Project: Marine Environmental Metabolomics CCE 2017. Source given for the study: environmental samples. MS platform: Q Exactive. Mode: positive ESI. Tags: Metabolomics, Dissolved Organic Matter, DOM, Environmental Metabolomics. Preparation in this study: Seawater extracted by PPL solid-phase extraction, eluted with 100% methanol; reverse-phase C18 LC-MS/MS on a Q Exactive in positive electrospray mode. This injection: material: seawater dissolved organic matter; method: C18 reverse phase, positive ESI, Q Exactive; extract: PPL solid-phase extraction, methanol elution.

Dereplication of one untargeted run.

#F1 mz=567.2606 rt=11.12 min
435.2130; 5% / 450.2393; 4% / 476.2201; 6% = C30H28N4O2+• / 495.2768; 6% = C31H35N4O2+ loss of C2O3 / 521.2531; 4% / 523.2742; 23% / 538.2572; 7% = C32H34N4O4+• / 539.2673; 7% = C32H35N4O4+ loss of CO / 549.2500; 29% = C33H33N4O4+ loss of H2O / 567.2612; 100% = C33H35N4O5+ precursor
What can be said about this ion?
Likely formula C33H34N4O5 ([M+H]+, ion C33H35N4O5+). (p = 0.97).
Chance of each structure for C33H34N4O5 [M+H]+: C=Cc1c2[nH]c(c1C)C=C1NC(=C3c4[nH]c(c(C)c4C(=O)C3C(=O)O)C=c3[nH]c(c(C)c3C)=C2)C(CCC(=O)O)C1C: 8%; C=CC1=c2cc(C)c([nH]2)=Cc2[nH]c(c(CCC(=O)O)c2C)C=c2[nH]c(c(C)c2CCC(=O)O)=C(C=O)c2cc(C)c1[nH]2: 4%; not listed: 88%

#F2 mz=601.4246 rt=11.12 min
93.0701; 48% = C7H9+ / 105.0699; 46% = C8H9+ / 109.1013; 61% = C8H13+ / 119.0856; 100% = C9H11+ / 121.1012; 56% = C9H13+ / 133.1013; 58% = C10H13+ / 143.0856; 46% = C11H11+ / 145.1014; 82% = C11H13+ / 147.0806; 58% = C10H11O+ / 157.1013; 51% = C12H13+
Identity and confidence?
The ion is C40H57O4+. (p = 1.00)

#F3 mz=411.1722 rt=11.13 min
79.0545; 2% = C6H7+ / 105.0700; 12% = C8H9+ / 121.0649; 3% = C8H9O+ / 179.0859; 9% = C14H11+ / 181.1008; 3% = C14H13+ / 194.1093; 12% = C15H14+• / 209.1331; 3% = C16H17+ / 289.0987; 6% = C16H18O3P+ / 307.1082; 2% / 411.1725; 100% = C24H28O4P+ precursor
What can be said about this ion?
Likely formula C24H27O4P ([M+H]+, ion C24H28O4P+). (p = 1.00)

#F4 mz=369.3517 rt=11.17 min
81.0702; 20% = C6H9+ / 83.0859; 16% = C6H11+ / 95.0857; 31% = C7H11+ / 109.1013; 34% = C8H13+ / 135.1169; 29% = C10H15+ / 147.1171; 57% = C11H15+ / 149.1326; 18% = C11H17+ / 161.1328; 55% = C12H17+ / 175.1488; 20% = C13H19+ / 369.3528; 100% = C27H45+ precursor
Annotation?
The ion is C27H45+. (p = 1.00)

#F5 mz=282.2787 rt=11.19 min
81.0701; 31% = C6H9+ / 83.0857; 55% = C6H11+ / 95.0856; 36% = C7H11+ / 97.1012; 55% = C7H13+ / 111.1169; 27% = C8H15+ / 121.1012; 27% = C9H13+ / 135.1169; 33% = C10H15+ / 247.2421; 45% = C18H31+ loss of H2O + NH3 / 265.2525; 36% = C18H33O+ loss of NH3 / 282.2789; 100% = C18H36NO+ precursor
Annotation?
The ion is C18H36NO+. Possibly formed in the source. (p = 1.00)

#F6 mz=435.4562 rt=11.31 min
81.0702; 100% = C6H9+ / 83.0857; 69% = C6H11+ / 85.1013; 21% = C6H13+ / 95.0856; 93% = C7H11+ / 97.1013; 79% = C7H13+ / 109.1013; 51% = C8H13+ / 111.1170; 51% = C8H15+ / 123.1172; 32% = C9H15+ / 125.1328; 15% = C9H17+ / 435.4563; 20% = C30H59O+ precursor
What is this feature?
Tentative composition C30H59O+. (p = 0.81)

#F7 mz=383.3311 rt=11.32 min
81.0702; 9% = C6H9+ / 83.0493; 6% = C5H7O+ / 95.0856; 7% = C7H11+ / 97.0649; 69% = C6H9O+ / 109.0649; 57% = C7H9O+ / 109.1013; 5% = C8H13+ / 111.1169; 83% = C8H15+ / 121.0649; 23% = C8H9O+ / 271.2063; 8% = C19H27O+ / 383.3313; 100% = C27H43O+ precursor
What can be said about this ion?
Likely formula C27H42O ([M+H]+, ion C27H43O+). (p = 0.97).
Chance of each structure for C27H42O [M+H]+: CC(C)CC=CC(C)C1CCC2C3CCC4=CC(=O)CCC4(C)C3CCC12C: 30%; CCC(C)C=CC(C)C1CCC2C3CCC4=CC(=O)CCC4(C)C3CCC12C: 21%; not listed: 49%

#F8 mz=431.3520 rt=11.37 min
85.1015; 9% = C6H13+ / 151.0757; 23% = C9H11O2+ / 165.0915; 11% = C10H13O2+ / 167.0705; 100% = C9H11O3+ / 179.0707; 5% = C10H11O3+ / 189.0909; 8% = C12H13O2+ / 193.0861; 8% = C11H13O3+ / 203.1066; 9% = C13H15O2+ / 207.1021; 16% = C12H15O3+ / 431.3520; 40% = C28H47O3+ precursor
What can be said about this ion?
The ion is C28H47O3+. (p = 0.99)

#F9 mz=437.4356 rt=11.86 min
81.0701; 75% = C6H9+ / 83.0857; 86% = C6H11+ / 95.0854; 60% = C7H11+ / 97.1013; 100% = C7H13+ / 109.1012; 60% = C8H13+ / 121.1015; 75% = C9H13+ / 135.1170; 79% = C10H15+ / 149.1326; 51% = C11H17+ / 387.3986; 67% = C28H51+ loss of CH6O2 / 405.4096; 72% = C28H53O+ loss of CH4O
What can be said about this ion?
Level 4: C29H57O2+.

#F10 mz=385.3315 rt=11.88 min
79.0547; 7% = C6H7+ / 83.0858; 15% = C6H11+ / 97.1013; 56% = C7H13+ / 107.0857; 17% = C8H11+ / 125.0962; 79% = C8H13O+ / 135.0811; 6% = C9H11O+ / 153.0913; 9% = C9H13O2+ / 171.1019; 9% = C9H15O3+ / 189.1125; 100% = C9H17O4+ / 385.3325; 19% = C23H45O4+ precursor
Identity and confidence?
Likely formula C23H44O4 ([M+H]+, ion C23H45O4+). (p = 0.99).
Chance of each structure for C23H44O4 [M+H]+: 9-oxo-9-tetradecoxynonanoic acid, CCCCCCCCCCCCCCOC(=O)CCCCCCCC(=O)O: 28%; not listed: 72%

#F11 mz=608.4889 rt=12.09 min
81.0701; 35% = C6H9+ / 93.0698; 37% = C7H9+ / 94.0652; 36% / 105.0702; 39% = C8H9+ / 131.0853; 35% = C10H11+ / 138.0914; 55% / 143.0856; 37% = C11H11+ / 255.2110; 32% = C19H27+ / 273.2214; 33% = C19H29O+ / 332.2953; 100% = C22H38NO+
Annotation?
Tentative composition C36H66NO6+. (p = 0.78)

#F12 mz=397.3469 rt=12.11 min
81.0701; 8% = C6H9+ / 83.0494; 5% = C5H7O+ / 83.0858; 46% = C6H11+ / 95.0856; 5% = C7H11+ / 97.0649; 80% = C6H9O+ / 109.0649; 67% = C7H9O+ / 125.1327; 22% = C9H17+ / 271.2054; 6% = C19H27O+ / 327.2681; 5% = C23H35O+ loss of C5H10 / 397.3471; 100% = C28H45O+ precursor
Best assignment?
The ion is C28H45O+. Likely class: Steroids and steroid derivatives. (p = 1.00)
